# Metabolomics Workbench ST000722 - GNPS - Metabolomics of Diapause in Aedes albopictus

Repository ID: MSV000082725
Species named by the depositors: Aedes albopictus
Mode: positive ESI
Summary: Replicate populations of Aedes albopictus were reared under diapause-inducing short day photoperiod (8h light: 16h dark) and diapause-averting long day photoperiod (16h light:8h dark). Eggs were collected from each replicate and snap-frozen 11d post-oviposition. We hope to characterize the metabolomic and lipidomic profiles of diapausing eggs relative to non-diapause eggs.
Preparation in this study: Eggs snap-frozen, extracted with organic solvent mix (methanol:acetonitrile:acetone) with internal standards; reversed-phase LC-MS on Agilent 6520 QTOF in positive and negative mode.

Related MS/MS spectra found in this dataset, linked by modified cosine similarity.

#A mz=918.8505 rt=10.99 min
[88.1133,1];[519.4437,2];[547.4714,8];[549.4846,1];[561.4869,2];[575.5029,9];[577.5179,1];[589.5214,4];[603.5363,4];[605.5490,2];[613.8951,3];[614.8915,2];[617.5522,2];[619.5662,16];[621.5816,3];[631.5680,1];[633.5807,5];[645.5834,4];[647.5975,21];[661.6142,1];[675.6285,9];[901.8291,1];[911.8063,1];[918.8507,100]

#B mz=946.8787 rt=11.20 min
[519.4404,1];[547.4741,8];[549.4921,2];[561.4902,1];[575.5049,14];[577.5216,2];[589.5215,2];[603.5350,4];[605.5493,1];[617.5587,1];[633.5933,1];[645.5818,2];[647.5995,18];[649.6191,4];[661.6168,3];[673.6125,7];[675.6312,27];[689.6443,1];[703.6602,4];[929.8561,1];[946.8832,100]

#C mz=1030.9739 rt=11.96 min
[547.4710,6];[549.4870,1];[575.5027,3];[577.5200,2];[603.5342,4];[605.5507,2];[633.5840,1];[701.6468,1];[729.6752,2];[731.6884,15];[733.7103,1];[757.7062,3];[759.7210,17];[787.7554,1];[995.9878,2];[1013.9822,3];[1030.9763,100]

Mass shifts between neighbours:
B = A +C2H4 (28.0283)
C = B +C6H12 (84.0952)

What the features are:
A: Lipid: TG 55:2 (C58H108O6, [M+NH4]+).
B: Fragments: 675.6312 C44H83O4+, 647.5995 C42H79O4+. Level 3: TG 57:2 | C60H112O6 | [M+NH4]+. Sum composition; the individual chains are not resolved.
C: Likely formula C66H124O6 ([M+NH4]+, ion C66H128NO6+). Likely class: Glycerolipids.
